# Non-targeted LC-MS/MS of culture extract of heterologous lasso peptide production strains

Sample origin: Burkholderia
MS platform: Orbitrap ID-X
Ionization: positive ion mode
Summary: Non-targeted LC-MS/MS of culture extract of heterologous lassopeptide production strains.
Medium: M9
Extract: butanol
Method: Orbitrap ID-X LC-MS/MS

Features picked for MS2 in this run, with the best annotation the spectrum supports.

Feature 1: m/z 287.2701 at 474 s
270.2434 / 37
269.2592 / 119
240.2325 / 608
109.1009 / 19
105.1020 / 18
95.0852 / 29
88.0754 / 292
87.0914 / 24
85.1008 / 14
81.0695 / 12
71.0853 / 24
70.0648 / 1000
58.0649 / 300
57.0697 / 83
Likely formula C16H34N2O2 ([M+H]+, ion C16H35N2O2+). Estimated probability 0.99.
Fragment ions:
57.0697 C4H9+
58.0649 C3H8N+
70.0648 C4H8N+
88.0754 C4H10NO+
240.2325 C15H30NO+ (CH5NO lost)
269.2592 C16H33N2O+ (H2O lost)

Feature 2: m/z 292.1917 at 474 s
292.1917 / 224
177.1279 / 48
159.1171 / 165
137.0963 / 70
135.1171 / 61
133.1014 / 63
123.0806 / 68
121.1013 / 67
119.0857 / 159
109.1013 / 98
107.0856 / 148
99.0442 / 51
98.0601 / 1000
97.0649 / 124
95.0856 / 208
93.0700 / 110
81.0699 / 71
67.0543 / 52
Ion formula C17H26NO3+; adduct and structure open. Estimated probability 1.00.
Fragment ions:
67.0543 C5H7+
81.0699 C6H9+
93.0700 C7H9+
95.0856 C7H11+
97.0649 C6H9O+
98.0601 C5H8NO+
99.0442 C5H7O2+
107.0856 C8H11+
109.1013 C8H13+
119.0857 C9H11+
121.1013 C9H13+
123.0806 C8H11O+
133.1014 C10H13+
135.1171 C10H15+
137.0963 C9H13O+
159.1171 C12H15+
177.1279 C12H17O+
292.1917 C17H26NO3+ precursor

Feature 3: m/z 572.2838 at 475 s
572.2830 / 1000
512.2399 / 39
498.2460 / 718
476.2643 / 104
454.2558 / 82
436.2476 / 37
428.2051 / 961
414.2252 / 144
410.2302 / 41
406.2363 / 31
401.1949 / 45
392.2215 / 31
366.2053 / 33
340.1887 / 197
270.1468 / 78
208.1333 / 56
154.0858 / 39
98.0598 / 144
Likely formula C29H43NO9 ([M+Na]+, ion C29H43NNaO9+). Likely class: Organooxygen compounds. Estimated probability 0.98.
Fragment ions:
98.0598 C5H8NO+
154.0858 C8H12NO2+
208.1333 C12H18NO2+
270.1468 C15H21NNaO2+
340.1887 C19H27NNaO3+
410.2302 C23H33NNaO4+
414.2252 C22H33NNaO5+
428.2051 C22H31NNaO6+
454.2558 C25H37NNaO5+
476.2643 C26H38NO7+ (C3H5NaO2 lost)
498.2460 C26H37NNaO7+ (C3H6O2 lost)
572.2830 C29H43NNaO9+ precursor

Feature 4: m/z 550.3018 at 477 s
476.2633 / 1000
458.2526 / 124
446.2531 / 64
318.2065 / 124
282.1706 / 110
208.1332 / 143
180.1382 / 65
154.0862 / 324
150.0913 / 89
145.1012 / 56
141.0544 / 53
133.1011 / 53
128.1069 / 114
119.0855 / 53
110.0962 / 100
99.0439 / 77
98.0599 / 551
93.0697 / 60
Likely formula C29H43NO9 ([M+H]+, ion C29H44NO9+). Estimated probability 0.90.
Fragment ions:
93.0697 C7H9+
98.0599 C5H8NO+
99.0439 C5H7O2+
110.0962 C7H12N+
119.0855 C9H11+
128.1069 C7H14NO+
133.1011 C10H13+
141.0544 C7H9O3+
145.1012 C11H13+
150.0913 C9H12NO+
154.0862 C8H12NO2+
180.1382 C11H18NO+
208.1332 C12H18NO2+
282.1706 C15H24NO4+
318.2065 C19H28NO3+
446.2531 C25H36NO6+
458.2526 C26H36NO6+ (C3H8O3 lost)
476.2633 C26H38NO7+ (C3H6O2 lost)
Possible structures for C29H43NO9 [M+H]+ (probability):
COC(=O)CC1CC2(CO2)C(O)C(C=CC(C)=CCC2OC(C)C(NC(=O)C=CC(C)OC(C)=O)CC2C)O1, p=0.12
CCC(=O)OC(C)C=CC(=O)NC1CC(C)C(CC=C(C)C=CC2OC(CC(=O)O)CC3(CO3)C2O)OC1C (in silico), p=0.08
COC1CC2(CO2)C(OC(C)=O)C(C=CC(C)=CCC2OC(C)C(NC(=O)C=CC(C)OC(C)=O)CC2C)O1, p=0.04
none of these, p=0.76

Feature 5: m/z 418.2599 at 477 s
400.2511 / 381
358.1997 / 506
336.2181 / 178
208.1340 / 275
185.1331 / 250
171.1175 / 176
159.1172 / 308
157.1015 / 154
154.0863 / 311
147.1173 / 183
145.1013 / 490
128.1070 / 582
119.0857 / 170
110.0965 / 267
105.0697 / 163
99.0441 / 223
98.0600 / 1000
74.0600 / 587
Likely formula C24H35NO5 ([M+H]+, ion C24H36NO5+). Estimated probability 0.82.
Fragment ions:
74.0600 C3H8NO+
98.0600 C5H8NO+
99.0441 C5H7O2+
105.0697 C8H9+
110.0965 C7H12N+
119.0857 C9H11+
128.1070 C7H14NO+
145.1013 C11H13+
147.1173 C11H15+
154.0863 C8H12NO2+
157.1015 C12H13+
159.1172 C12H15+
171.1175 C13H15+
185.1331 C14H17+
208.1340 C12H18NO2+
336.2181 C19H30NO4+ (C5H6O lost)
Possible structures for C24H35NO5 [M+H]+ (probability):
CC(C=CC1CC(C)=CC(=O)O1)=CCC1OC(C)C(NC(=O)C=CC(C)O)CC1C (in silico), p=0.09
CC(=O)C=CC(=O)NC1CC(C)C(CC=C(C)C=CC2CC3(CCO2)CO3)OC1C, p=0.09
none of these, p=0.82

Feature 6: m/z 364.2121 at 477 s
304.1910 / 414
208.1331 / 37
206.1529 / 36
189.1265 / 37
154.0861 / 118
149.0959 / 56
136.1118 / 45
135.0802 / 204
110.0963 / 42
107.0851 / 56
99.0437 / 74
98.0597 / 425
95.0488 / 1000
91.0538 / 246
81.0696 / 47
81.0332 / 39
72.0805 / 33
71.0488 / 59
Ion formula C20H30NO5+; adduct and structure open. Estimated probability 1.00.
Fragment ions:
71.0488 C4H7O+
81.0696 C6H9+
91.0538 C7H7+
95.0488 C6H7O+
98.0597 C5H8NO+
99.0437 C5H7O2+
107.0851 C8H11+
110.0963 C7H12N+
135.0802 C9H11O+
136.1118 C9H14N+
149.0959 C10H13O+
154.0861 C8H12NO2+
304.1910 C18H26NO3+ (C2H4O2 lost)

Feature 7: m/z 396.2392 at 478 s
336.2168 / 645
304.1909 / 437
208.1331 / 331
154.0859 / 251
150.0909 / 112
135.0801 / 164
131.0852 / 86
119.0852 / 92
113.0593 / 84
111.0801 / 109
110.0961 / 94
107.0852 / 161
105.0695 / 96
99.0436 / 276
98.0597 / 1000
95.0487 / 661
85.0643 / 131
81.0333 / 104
Likely formula C21H33NO6 ([M+H]+, ion C21H34NO6+). Estimated probability 0.85.
Fragment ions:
81.0333 C5H5O+
85.0643 C5H9O+
95.0487 C6H7O+
98.0597 C5H8NO+
99.0436 C5H7O2+
105.0695 C8H9+
107.0852 C8H11+
110.0961 C7H12N+
111.0801 C7H11O+
113.0593 C6H9O2+
119.0852 C9H11+
131.0852 C10H11+
135.0801 C9H11O+
150.0909 C9H12NO+
154.0859 C8H12NO2+
208.1331 C12H18NO2+
304.1909 C18H26NO3+ (C3H8O3 lost)
336.2168 C19H30NO4+ (C2H4O2 lost)

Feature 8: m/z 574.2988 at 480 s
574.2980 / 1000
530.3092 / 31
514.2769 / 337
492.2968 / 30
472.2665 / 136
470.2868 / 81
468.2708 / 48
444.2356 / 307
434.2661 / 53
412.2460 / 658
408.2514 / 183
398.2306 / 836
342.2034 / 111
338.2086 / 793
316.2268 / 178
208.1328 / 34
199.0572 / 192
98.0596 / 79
Likely formula C29H45NO9 ([M+Na]+, ion C29H45NNaO9+). Estimated probability 1.00.
Fragment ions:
98.0596 C5H8NO+
199.0572 C7H12NaO5+
208.1328 C12H18NO2+
316.2268 C20H30NO2+
338.2086 C20H29NNaO2+
342.2034 C19H29NNaO3+
398.2306 C22H33NNaO4+
408.2514 C24H35NNaO3+
412.2460 C23H35NNaO4+
434.2661 C26H37NNaO3+
444.2356 C23H35NNaO6+
468.2708 C26H39NNaO5+
470.2868 C26H41NNaO5+
472.2665 C25H39NNaO6+
514.2769 C27H41NNaO7+ (C2H4O2 lost)
574.2980 C29H45NNaO9+ precursor

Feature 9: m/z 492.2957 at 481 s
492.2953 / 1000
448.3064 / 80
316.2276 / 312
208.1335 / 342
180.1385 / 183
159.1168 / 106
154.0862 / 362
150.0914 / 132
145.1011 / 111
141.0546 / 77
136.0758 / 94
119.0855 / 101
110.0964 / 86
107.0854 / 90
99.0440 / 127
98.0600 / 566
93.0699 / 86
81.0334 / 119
Ion formula C27H42NO7+; adduct and structure open. May be an in-source fragment. Estimated probability 1.00.
Fragment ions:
81.0334 C5H5O+
93.0699 C7H9+
98.0600 C5H8NO+
99.0440 C5H7O2+
107.0854 C8H11+
110.0964 C7H12N+
119.0855 C9H11+
136.0758 C8H10NO+
141.0546 C7H9O3+
145.1011 C11H13+
150.0914 C9H12NO+
154.0862 C8H12NO2+
159.1168 C12H15+
180.1385 C11H18NO+
208.1335 C12H18NO2+
316.2276 C20H30NO2+
448.3064 C26H42NO5+ (CO2 lost)
492.2953 C27H42NO7+ precursor

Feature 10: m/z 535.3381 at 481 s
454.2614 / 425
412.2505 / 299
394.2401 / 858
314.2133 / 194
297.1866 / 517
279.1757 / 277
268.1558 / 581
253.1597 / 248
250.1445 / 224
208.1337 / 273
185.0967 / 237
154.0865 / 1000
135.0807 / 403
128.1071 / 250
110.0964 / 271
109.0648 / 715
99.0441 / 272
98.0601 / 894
Likely formula C29H43NO7 ([M+NH4]+, ion C29H47N2O7+). Estimated probability 0.93.
Fragment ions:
98.0601 C5H8NO+
99.0441 C5H7O2+
109.0648 C7H9O+
110.0964 C7H12N+
128.1071 C7H14NO+
135.0807 C9H11O+
154.0865 C8H12NO2+
185.0967 C13H13O+
208.1337 C12H18NO2+
250.1445 C14H20NO3+
253.1597 C18H21O+

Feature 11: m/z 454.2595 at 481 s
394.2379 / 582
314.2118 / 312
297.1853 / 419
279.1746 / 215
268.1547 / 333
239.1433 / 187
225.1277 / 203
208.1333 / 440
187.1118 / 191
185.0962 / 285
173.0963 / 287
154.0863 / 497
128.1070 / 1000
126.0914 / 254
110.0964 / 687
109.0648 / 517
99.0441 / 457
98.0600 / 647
Ion formula C27H36NO5+; adduct and structure open. Estimated probability 0.99.
Fragment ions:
98.0600 C5H8NO+
99.0441 C5H7O2+
109.0648 C7H9O+
110.0964 C7H12N+
126.0914 C7H12NO+
128.1070 C7H14NO+
154.0863 C8H12NO2+
173.0963 C12H13O+
185.0962 C13H13O+
187.1118 C13H15O+
208.1333 C12H18NO2+
225.1277 C16H17O+
239.1433 C17H19O+
268.1547 C14H22NO4+
279.1746 C20H23O+
297.1853 C20H25O2+
314.2118 C20H28NO2+
394.2379 C25H32NO3+ (C2H4O2 lost)

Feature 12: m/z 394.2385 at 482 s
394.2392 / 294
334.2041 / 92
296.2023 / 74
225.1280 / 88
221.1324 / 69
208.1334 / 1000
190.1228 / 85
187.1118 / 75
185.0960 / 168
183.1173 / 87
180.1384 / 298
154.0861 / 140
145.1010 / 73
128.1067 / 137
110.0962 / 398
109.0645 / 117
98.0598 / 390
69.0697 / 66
Best ion formula, uncertain: C25H32NO3+. This ion alone may not settle the call. Estimated probability 0.51.
Fragment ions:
69.0697 C5H9+
98.0598 C5H8NO+
109.0645 C7H9O+
110.0962 C7H12N+
128.1067 C7H14NO+
145.1010 C11H13+
154.0861 C8H12NO2+
180.1384 C11H18NO+
183.1173 C14H15+
185.0960 C13H13O+
187.1118 C13H15O+
190.1228 C12H16NO+
208.1334 C12H18NO2+
221.1324 C17H17+
225.1280 C16H17O+
394.2392 C25H32NO3+ precursor

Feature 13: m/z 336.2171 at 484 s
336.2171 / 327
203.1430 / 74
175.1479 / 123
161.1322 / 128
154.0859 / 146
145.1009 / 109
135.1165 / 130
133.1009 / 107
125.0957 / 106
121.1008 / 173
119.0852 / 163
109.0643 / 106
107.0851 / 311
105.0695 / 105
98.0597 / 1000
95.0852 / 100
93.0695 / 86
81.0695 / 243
Ion formula C19H30NO4+; adduct and structure open. Estimated probability 0.98.
Fragment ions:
81.0695 C6H9+
93.0695 C7H9+
95.0852 C7H11+
98.0597 C5H8NO+
105.0695 C8H9+
107.0851 C8H11+
109.0643 C7H9O+
119.0852 C9H11+
121.1008 C9H13+
125.0957 C8H13O+
133.1009 C10H13+
135.1165 C10H15+
145.1009 C11H13+
154.0859 C8H12NO2+
161.1322 C12H17+
175.1479 C13H19+
203.1430 C14H19O+
336.2171 C19H30NO4+ precursor

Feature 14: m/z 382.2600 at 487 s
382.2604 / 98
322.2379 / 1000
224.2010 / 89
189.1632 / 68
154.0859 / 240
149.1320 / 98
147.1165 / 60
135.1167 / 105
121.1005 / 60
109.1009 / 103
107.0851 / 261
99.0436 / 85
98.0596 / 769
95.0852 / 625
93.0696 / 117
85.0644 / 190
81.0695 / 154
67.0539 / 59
Likely formula C21H35NO5 ([M+H]+, ion C21H36NO5+). Estimated probability 0.83.
Fragment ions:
67.0539 C5H7+
81.0695 C6H9+
85.0644 C5H9O+
93.0696 C7H9+
95.0852 C7H11+
98.0596 C5H8NO+
99.0436 C5H7O2+
107.0851 C8H11+
109.1009 C8H13+
121.1005 C9H13+
135.1167 C10H15+
147.1165 C11H15+
149.1320 C11H17+
154.0859 C8H12NO2+
189.1632 C14H21+
224.2010 C14H26NO+
322.2379 C19H32NO3+ (C2H4O2 lost)
382.2604 C21H36NO5+ precursor

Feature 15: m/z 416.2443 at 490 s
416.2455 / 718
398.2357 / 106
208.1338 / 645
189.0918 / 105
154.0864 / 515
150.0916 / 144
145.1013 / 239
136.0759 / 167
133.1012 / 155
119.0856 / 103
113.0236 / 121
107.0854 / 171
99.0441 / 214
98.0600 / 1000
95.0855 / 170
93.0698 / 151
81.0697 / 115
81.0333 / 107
Best ion formula, uncertain: C24H34NO5+. Estimated probability 0.80.
Fragment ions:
81.0333 C5H5O+
81.0697 C6H9+
93.0698 C7H9+
95.0855 C7H11+
98.0600 C5H8NO+
99.0441 C5H7O2+
107.0854 C8H11+
113.0236 C5H5O3+
119.0856 C9H11+
133.1012 C10H13+
136.0759 C8H10NO+
145.1013 C11H13+
150.0916 C9H12NO+
154.0864 C8H12NO2+
189.0918 C12H13O2+
208.1338 C12H18NO2+
416.2455 C24H34NO5+ precursor

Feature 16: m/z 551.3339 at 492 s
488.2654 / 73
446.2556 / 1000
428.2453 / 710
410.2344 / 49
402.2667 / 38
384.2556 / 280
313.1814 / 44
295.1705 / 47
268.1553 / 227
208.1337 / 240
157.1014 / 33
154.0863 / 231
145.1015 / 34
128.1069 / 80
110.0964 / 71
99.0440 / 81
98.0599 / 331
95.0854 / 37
Likely formula C29H43NO8 ([M+NH4]+, ion C29H47N2O8+). Estimated probability 0.97.
Fragment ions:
98.0599 C5H8NO+
99.0440 C5H7O2+
110.0964 C7H12N+
128.1069 C7H14NO+
154.0863 C8H12NO2+
208.1337 C12H18NO2+
268.1553 C14H22NO4+
384.2556 C27H32N2+•
446.2556 C28H34N2O3+•
488.2654 C27H38NO7+ (C2H9NO lost)

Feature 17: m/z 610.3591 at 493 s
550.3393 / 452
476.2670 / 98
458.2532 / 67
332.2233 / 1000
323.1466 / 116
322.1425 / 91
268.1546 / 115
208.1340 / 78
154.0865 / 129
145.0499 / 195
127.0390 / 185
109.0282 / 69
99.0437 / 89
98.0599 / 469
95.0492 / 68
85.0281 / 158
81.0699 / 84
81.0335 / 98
Ion formula C32H52NO10+; adduct and structure open. Estimated probability 0.98.
Fragment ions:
81.0335 C5H5O+
81.0699 C6H9+
85.0281 C4H5O2+
95.0492 C6H7O+
98.0599 C5H8NO+
99.0437 C5H7O2+
109.0282 C6H5O2+
127.0390 C6H7O3+
145.0499 C6H9O4+
154.0865 C8H12NO2+
208.1340 C12H18NO2+
268.1546 C14H22NO4+
322.1425 C20H20NO3+
332.2233 C20H30NO3+
550.3393 C30H48NO8+ (C2H4O2 lost)

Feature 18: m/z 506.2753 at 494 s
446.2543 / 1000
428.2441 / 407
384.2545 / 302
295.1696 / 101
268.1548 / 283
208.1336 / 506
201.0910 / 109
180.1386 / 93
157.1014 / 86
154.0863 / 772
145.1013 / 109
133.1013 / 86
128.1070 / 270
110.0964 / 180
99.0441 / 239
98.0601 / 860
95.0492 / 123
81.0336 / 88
Likely formula C27H39NO8 ([M+H]+, ion C27H40NO8+). Estimated probability 0.82.
Fragment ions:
81.0336 C5H5O+
95.0492 C6H7O+
98.0601 C5H8NO+
99.0441 C5H7O2+
110.0964 C7H12N+
128.1070 C7H14NO+
133.1013 C10H13+
145.1013 C11H13+
154.0863 C8H12NO2+
157.1014 C12H13+
180.1386 C11H18NO+
201.0910 C13H13O2+
208.1336 C12H18NO2+
268.1548 C14H22NO4+
295.1696 C20H23O2+
384.2545 C24H34NO3+
428.2441 C25H34NO5+ (C2H6O3 lost)
446.2543 C25H36NO6+ (C2H4O2 lost)

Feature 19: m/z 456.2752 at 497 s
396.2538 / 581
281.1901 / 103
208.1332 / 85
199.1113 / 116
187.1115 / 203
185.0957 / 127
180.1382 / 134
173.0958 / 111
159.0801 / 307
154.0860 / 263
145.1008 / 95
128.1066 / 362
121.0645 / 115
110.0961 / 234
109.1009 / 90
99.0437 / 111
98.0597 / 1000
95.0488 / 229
Ion formula C27H38NO5+; adduct and structure open. Estimated probability 1.00.
Fragment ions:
95.0488 C6H7O+
98.0597 C5H8NO+
99.0437 C5H7O2+
109.1009 C8H13+
110.0961 C7H12N+
121.0645 C8H9O+
128.1066 C7H14NO+
145.1008 C11H13+
154.0860 C8H12NO2+
159.0801 C11H11O+
173.0958 C12H13O+
180.1382 C11H18NO+
185.0957 C13H13O+
187.1115 C13H15O+
199.1113 C14H15O+
208.1332 C12H18NO2+
281.1901 C20H25O+
396.2538 C25H34NO3+ (C2H4O2 lost)

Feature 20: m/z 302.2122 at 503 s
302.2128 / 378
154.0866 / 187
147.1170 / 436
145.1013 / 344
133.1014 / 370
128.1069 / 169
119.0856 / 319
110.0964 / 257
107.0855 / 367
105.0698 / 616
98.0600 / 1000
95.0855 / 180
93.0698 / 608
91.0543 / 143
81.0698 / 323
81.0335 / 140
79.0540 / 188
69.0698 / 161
Likely formula C19H27NO2 ([M+H]+, ion C19H28NO2+). Estimated probability 0.85.
Fragment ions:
69.0698 C5H9+
79.0540 C6H7+
81.0335 C5H5O+
81.0698 C6H9+
91.0543 C7H7+
93.0698 C7H9+
95.0855 C7H11+
98.0600 C5H8NO+
105.0698 C8H9+
107.0855 C8H11+
110.0964 C7H12N+
119.0856 C9H11+
128.1069 C7H14NO+
133.1014 C10H13+
145.1013 C11H13+
147.1170 C11H15+
154.0866 C8H12NO2+
302.2128 C19H28NO2+ precursor

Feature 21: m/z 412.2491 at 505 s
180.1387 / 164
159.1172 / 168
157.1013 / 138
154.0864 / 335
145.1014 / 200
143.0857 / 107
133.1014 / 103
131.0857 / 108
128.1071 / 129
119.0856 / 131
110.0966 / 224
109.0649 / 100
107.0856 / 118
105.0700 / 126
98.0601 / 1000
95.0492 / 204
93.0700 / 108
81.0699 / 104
Ion formula C25H34NO4+; adduct and structure open. Estimated probability 0.98.
Fragment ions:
81.0699 C6H9+
93.0700 C7H9+
95.0492 C6H7O+
98.0601 C5H8NO+
105.0700 C8H9+
107.0856 C8H11+
109.0649 C7H9O+
110.0966 C7H12N+
119.0856 C9H11+
128.1071 C7H14NO+
131.0857 C10H11+
133.1014 C10H13+
143.0857 C11H11+
145.1014 C11H13+
154.0864 C8H12NO2+
157.1013 C12H13+
159.1172 C12H15+
180.1387 C11H18NO+

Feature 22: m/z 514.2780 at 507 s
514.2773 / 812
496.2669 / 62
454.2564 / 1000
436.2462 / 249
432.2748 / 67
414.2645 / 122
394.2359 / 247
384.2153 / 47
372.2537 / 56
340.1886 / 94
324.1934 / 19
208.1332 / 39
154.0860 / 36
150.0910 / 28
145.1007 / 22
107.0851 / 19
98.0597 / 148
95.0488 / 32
Likely formula C27H41NO7 ([M+Na]+, ion C27H41NNaO7+). Estimated probability 0.98.
Fragment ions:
98.0597 C5H8NO+
340.1886 C19H27NNaO3+
372.2537 C23H34NO3+
384.2153 C21H31NNaO4+
394.2359 C23H33NNaO3+
414.2645 C25H36NO4+
432.2748 C25H38NO5+ (C2H3NaO2 lost)
436.2462 C25H35NNaO4+ (C2H6O3 lost)
454.2564 C25H37NNaO5+ (C2H4O2 lost)
496.2669 C27H39NNaO6+ (H2O lost)
514.2773 C27H41NNaO7+ precursor
Possible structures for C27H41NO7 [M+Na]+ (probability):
CC(=O)OC(C)C=CC(=O)NC1CC(C)C(CC=C(C)C=CC2CC3(CO3)CC(C)(O)O2)OC1C, p=0.34
CC(=O)OC(C)C=CC(=O)NC1CC(C)C(CC=C(C)C=CC2OC(C)CC3(CO3)C2O)OC1C, p=0.13
CC(=O)OCC=CC(=O)NC1CC(C)C(CC=C(C)C=CC2OC(C)(C)CC3(CO3)C2O)OC1C, p=0.06
CC(=O)OC(C)C=CC(=O)NC1CC(C)C(CC=C(C)C=CC2OCCC3(OC3C)C2O)OC1C, p=0.05
CC(=O)OC(C)C=CC(=O)NC1CCC(CC=C(C)C=CC2OC(C)(C)CC3(CO3)C2O)OC1C, p=0.05
none of these, p=0.37

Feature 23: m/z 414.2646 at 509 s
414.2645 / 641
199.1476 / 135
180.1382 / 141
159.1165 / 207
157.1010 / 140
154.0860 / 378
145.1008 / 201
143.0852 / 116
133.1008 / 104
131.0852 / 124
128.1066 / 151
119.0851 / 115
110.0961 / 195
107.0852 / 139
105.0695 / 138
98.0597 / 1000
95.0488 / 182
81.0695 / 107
Ion formula C25H36NO4+; adduct and structure open. Estimated probability 0.96.
Fragment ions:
81.0695 C6H9+
95.0488 C6H7O+
98.0597 C5H8NO+
105.0695 C8H9+
107.0852 C8H11+
110.0961 C7H12N+
119.0851 C9H11+
128.1066 C7H14NO+
131.0852 C10H11+
133.1008 C10H13+
143.0852 C11H11+
145.1008 C11H13+
154.0860 C8H12NO2+
157.1010 C12H13+
159.1165 C12H15+
180.1382 C11H18NO+
199.1476 C15H19+
414.2645 C25H36NO4+ precursor

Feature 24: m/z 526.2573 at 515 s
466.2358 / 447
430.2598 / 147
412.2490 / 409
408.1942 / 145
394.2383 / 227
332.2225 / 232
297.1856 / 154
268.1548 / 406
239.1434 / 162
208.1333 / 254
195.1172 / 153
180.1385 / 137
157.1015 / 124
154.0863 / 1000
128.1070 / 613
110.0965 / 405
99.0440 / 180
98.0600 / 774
Likely formula C27H40ClNO7 ([M+H]+, ion C27H41ClNO7+). Estimated probability 0.91.
Fragment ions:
98.0600 C5H8NO+
99.0440 C5H7O2+
110.0965 C7H12N+
128.1070 C7H14NO+
154.0863 C8H12NO2+
157.1015 C12H13+
180.1385 C11H18NO+
195.1172 C15H15+
208.1333 C12H18NO2+
239.1434 C17H19O+
268.1548 C14H22NO4+
297.1856 C20H25O2+
332.2225 C20H30NO3+
394.2383 C25H32NO3+
408.1942 C22H31ClNO4+
412.2490 C25H34NO4+
430.2598 C25H36NO5+ (C2H5ClO2 lost)
466.2358 C25H37ClNO5+ (C2H4O2 lost)
Possible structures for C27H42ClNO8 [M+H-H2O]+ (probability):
CC(=O)OC(C)C=CC(=O)NC1CC(C)C(CC=C(C)C=CC2OC(C)(O)CC(O)(CCl)C2O)OC1C, p=0.10
none of these, p=0.90

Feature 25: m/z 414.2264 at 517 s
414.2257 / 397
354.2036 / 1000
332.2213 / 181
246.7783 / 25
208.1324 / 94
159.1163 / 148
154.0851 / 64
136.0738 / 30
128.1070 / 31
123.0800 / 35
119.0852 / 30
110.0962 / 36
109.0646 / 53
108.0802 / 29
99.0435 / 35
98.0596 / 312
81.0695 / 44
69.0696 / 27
Likely formula C22H33NO5 ([M+Na]+, ion C22H33NNaO5+). Estimated probability 0.99.
Fragment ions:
81.0695 C6H9+
98.0596 C5H8NO+
109.0646 C7H9O+
159.1163 C12H15+
208.1324 C12H18NO2+
332.2213 C20H30NO3+ (C2H3NaO2 lost)
354.2036 C20H29NNaO3+ (C2H4O2 lost)
414.2257 C22H33NNaO5+ precursor

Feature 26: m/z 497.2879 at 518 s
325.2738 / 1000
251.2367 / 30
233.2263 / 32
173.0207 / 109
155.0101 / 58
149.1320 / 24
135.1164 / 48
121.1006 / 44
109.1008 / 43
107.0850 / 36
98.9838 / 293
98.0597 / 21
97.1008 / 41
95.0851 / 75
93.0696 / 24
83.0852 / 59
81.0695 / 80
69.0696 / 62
Likely formula C23H45O9P ([M+H]+, ion C23H46O9P+). Likely class: Glycerophospholipids. Estimated probability 0.97.
Fragment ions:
69.0696 C5H9+
81.0695 C6H9+
83.0852 C6H11+
95.0851 C7H11+
97.1008 C7H13+
98.9838 H4O4P+
109.1008 C8H13+
121.1006 C9H13+
135.1164 C10H15+
155.0101 C3H8O5P+
173.0207 C3H10O6P+
325.2738 C20H37O3+

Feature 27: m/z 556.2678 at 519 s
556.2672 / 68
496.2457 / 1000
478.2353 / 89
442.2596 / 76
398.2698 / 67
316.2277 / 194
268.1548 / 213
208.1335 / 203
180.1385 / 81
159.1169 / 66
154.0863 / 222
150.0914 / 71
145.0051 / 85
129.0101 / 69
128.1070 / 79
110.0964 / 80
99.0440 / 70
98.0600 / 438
Likely formula C28H42ClNO8 ([M+H]+, ion C28H43ClNO8+). Estimated probability 0.91.
Fragment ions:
98.0600 C5H8NO+
99.0440 C5H7O2+
110.0964 C7H12N+
128.1070 C7H14NO+
129.0101 C6H6ClO+
145.0051 C6H6ClO2+
150.0914 C9H12NO+
154.0863 C8H12NO2+
159.1169 C12H15+
180.1385 C11H18NO+
208.1335 C12H18NO2+
268.1548 C14H22NO4+
316.2277 C20H30NO2+
398.2698 C25H36NO3+
442.2596 C26H36NO5+
478.2353 C26H37ClNO5+ (C2H6O3 lost)
496.2457 C26H39ClNO6+ (C2H4O2 lost)
556.2672 C28H43ClNO8+ precursor
Possible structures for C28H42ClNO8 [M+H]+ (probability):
Spliceostatin F, CC(=O)OC(C)C=CC(=O)NC1CC(C)C(CC=C(C)C=CC2CC(O)(CCl)CC(CC(=O)O)O2)OC1C, p=0.18
none of these, p=0.82

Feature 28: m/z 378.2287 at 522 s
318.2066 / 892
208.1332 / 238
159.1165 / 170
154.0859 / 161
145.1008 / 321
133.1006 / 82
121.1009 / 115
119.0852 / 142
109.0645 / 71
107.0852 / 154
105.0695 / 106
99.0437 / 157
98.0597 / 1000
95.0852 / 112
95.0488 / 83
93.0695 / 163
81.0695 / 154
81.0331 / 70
Ion formula C21H32NO5+; adduct and structure open. Estimated probability 0.99.
Fragment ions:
81.0331 C5H5O+
81.0695 C6H9+
93.0695 C7H9+
95.0488 C6H7O+
95.0852 C7H11+
98.0597 C5H8NO+
99.0437 C5H7O2+
105.0695 C8H9+
107.0852 C8H11+
109.0645 C7H9O+
119.0852 C9H11+
121.1009 C9H13+
133.1006 C10H13+
145.1008 C11H13+
154.0859 C8H12NO2+
159.1165 C12H15+
208.1332 C12H18NO2+
318.2066 C19H28NO3+ (C2H4O2 lost)

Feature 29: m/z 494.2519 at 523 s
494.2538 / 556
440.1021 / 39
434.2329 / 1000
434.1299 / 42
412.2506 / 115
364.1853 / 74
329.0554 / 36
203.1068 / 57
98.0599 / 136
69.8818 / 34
Ion formula C27H37NNaO6+; adduct and structure open. This ion alone may not settle the call. Estimated probability 0.94.
Fragment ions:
98.0599 C5H8NO+
203.1068 C13H15O2+
434.2329 C27H32NO4+ (H5NaO2 lost)
494.2538 C27H37NNaO6+ precursor
